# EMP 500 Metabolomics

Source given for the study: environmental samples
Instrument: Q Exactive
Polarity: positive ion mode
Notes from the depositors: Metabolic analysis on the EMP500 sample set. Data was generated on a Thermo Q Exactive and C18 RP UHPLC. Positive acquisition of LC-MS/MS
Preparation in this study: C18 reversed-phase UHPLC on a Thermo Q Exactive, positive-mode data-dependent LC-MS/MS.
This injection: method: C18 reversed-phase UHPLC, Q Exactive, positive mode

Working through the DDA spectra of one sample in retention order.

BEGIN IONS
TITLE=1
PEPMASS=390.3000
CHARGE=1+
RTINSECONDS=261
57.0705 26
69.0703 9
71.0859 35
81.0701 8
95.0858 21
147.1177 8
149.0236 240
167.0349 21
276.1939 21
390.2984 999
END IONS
Best ion formula, uncertain: C24H40NO3+. Class: Benzene and substituted derivatives.
Peaks:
390.2984 C24H40NO3+ precursor
149.0236 C8H5O3+
95.0858 C7H11+
71.0859 C5H11+
57.0705 C4H9+

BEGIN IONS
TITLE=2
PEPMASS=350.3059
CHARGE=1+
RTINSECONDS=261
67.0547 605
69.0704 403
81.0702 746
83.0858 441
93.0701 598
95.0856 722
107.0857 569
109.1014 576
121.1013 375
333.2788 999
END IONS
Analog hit: rosiptor | C=C1CCC2C(CN)C(C3(C)CCC(O)CC3CO)CCC12C | [M+H]+ | delta +28.0313 | +C2H4. (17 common, 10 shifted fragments) Formula C22H39NO2, [M+H]+. The scaffold is a hypothesis.
Peaks:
121.1013 C9H13+
109.1014 C8H13+
107.0857 C8H11+
95.0856 C7H11+
93.0701 C7H9+
83.0858 C6H11+
81.0702 C6H9+
69.0704 C5H9+
67.0547 C5H7+

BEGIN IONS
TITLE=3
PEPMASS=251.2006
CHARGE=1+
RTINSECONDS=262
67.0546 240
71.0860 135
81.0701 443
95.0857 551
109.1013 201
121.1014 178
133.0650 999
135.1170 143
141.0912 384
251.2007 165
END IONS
Ion C16H27O2+, likely [M+H]+ of C16H26O2; structure open.
Peaks:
251.2007 C16H27O2+ precursor
141.0912 C8H13O2+
135.1170 C10H15+
133.0650 C9H9O+
121.1014 C9H13+
109.1013 C8H13+
95.0857 C7H11+
81.0701 C6H9+
71.0860 C5H11+
67.0546 C5H7+

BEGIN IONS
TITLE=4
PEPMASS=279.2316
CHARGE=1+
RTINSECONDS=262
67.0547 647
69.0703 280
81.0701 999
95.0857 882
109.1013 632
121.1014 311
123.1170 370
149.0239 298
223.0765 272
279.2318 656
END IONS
Composition C18H31O2+; not identified further. Class: Fatty Acyls.
Peaks:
279.2318 C18H31O2+ precursor
123.1170 C9H15+
121.1014 C9H13+
109.1013 C8H13+
95.0857 C7H11+
81.0701 C6H9+
69.0703 C5H9+
67.0547 C5H7+

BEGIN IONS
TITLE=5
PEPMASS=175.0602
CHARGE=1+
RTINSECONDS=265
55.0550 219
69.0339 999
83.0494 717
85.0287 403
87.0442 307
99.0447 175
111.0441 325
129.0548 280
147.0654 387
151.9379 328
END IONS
Composition C7H11O5+; not identified further.
Peaks:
147.0654 C6H11O4+ (loss of CO)
129.0548 C6H9O3+ (loss of CH2O2)
111.0441 C6H7O2+ (loss of CH2O2 + H2O)
99.0447 C5H7O2+ (loss of C2H4O3)
87.0442 C4H7O2+ (loss of C3H4O3)
85.0287 C4H5O2+ (loss of C3H6O3)
83.0494 C5H7O+ (loss of C2H4O4)
69.0339 C4H5O+
55.0550 C4H7+

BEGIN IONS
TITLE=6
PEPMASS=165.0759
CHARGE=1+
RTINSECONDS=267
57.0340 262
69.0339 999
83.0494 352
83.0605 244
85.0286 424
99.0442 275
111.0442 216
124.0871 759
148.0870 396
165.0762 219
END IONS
Ion C6H13O5+, likely [M+H]+ of C6H12O5; structure open. Class: Organooxygen compounds.
Chance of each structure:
1,5-anhydro-glucitol, OCC1OCC(O)C(O)C1O as [M+H]+ 0.06
2-[(1R)-1,2-dihydroxyethyl]oxolane-3,4-diol, OCC(O)C1OCC(O)C1O as [M+H]+ 0.05
Mannitol, OCC(O)C(O)C(O)C(O)CO as [M+H-H2O]+ 0.04
Arabino-2-deoxyhexose, OCC1OC(O)CC(O)C1O as [M+H]+ 0.04
none of these 0.81
Peaks:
165.0762 C6H13O5+ precursor
111.0442 C6H7O2+ (loss of 3 H2O)
99.0442 C5H7O2+ (loss of CH6O3)
85.0286 C4H5O2+ (loss of C2H8O3)
83.0494 C5H7O+ (loss of CH6O4)
69.0339 C4H5O+ (loss of C2H8O4)
57.0340 C3H5O+

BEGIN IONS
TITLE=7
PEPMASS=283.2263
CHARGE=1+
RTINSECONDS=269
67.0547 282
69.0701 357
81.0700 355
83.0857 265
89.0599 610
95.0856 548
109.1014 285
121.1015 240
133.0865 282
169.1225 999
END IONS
Composition C17H31O3+; not identified further.
Peaks:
169.1225 C10H17O2+
121.1015 C9H13+
109.1014 C8H13+
95.0856 C7H11+
83.0857 C6H11+
81.0700 C6H9+
69.0701 C5H9+
67.0547 C5H7+

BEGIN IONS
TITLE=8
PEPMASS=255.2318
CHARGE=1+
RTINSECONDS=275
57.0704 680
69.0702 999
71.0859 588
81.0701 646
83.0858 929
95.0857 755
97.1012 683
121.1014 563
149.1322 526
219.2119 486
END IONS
Composition C16H31O2+; not identified further. Class: Fatty Acyls.
Peaks:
219.2119 C16H27+ (loss of 2 H2O)
121.1014 C9H13+
97.1012 C7H13+
95.0857 C7H11+
83.0858 C6H11+
81.0701 C6H9+
71.0859 C5H11+
69.0702 C5H9+
57.0704 C4H9+

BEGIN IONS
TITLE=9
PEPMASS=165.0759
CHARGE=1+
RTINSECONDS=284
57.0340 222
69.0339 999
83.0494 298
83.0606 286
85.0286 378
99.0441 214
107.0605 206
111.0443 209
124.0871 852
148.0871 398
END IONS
Ion C6H13O5+, likely [M+H]+ of C6H12O5; structure open. Class: Organooxygen compounds.
Chance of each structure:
1,5-anhydro-glucitol, OCC1OCC(O)C(O)C1O as [M+H]+ 0.06
2-[(1R)-1,2-dihydroxyethyl]oxolane-3,4-diol, OCC(O)C1OCC(O)C1O as [M+H]+ 0.05
Mannitol, OCC(O)C(O)C(O)C(O)CO as [M+H-H2O]+ 0.04
Arabino-2-deoxyhexose, OCC1OC(O)CC(O)C1O as [M+H]+ 0.04
none of these 0.81
Peaks:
111.0443 C6H7O2+ (loss of 3 H2O)
99.0441 C5H7O2+ (loss of CH6O3)
85.0286 C4H5O2+ (loss of C2H8O3)
83.0494 C5H7O+ (loss of CH6O4)
69.0339 C4H5O+ (loss of C2H8O4)
57.0340 C3H5O+

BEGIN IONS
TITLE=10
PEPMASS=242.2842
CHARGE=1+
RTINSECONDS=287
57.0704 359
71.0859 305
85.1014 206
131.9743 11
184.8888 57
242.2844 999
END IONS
Composition C16H36N+; not identified further. Class: Organonitrogen compounds.
Peaks:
242.2844 C16H36N+ precursor
85.1014 C6H13+
71.0859 C5H11+
57.0704 C4H9+

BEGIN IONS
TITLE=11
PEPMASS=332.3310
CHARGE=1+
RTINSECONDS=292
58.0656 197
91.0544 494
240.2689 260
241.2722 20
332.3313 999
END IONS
Composition C23H42N+; not identified further. Class: Benzene and substituted derivatives.
Peaks:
332.3313 C23H42N+ precursor
240.2689 C16H34N+ (loss of C7H8)
91.0544 C7H7+
58.0656 C3H8N+

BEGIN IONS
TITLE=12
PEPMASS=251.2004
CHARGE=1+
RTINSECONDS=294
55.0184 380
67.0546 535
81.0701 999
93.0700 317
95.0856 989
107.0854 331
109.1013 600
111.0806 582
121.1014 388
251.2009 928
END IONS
Composition C16H27O2+; not identified further.
Peaks:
251.2009 C16H27O2+ precursor
121.1014 C9H13+
111.0806 C7H11O+
109.1013 C8H13+
107.0854 C8H11+
95.0856 C7H11+
93.0700 C7H9+
81.0701 C6H9+
67.0546 C5H7+
55.0184 C3H3O+
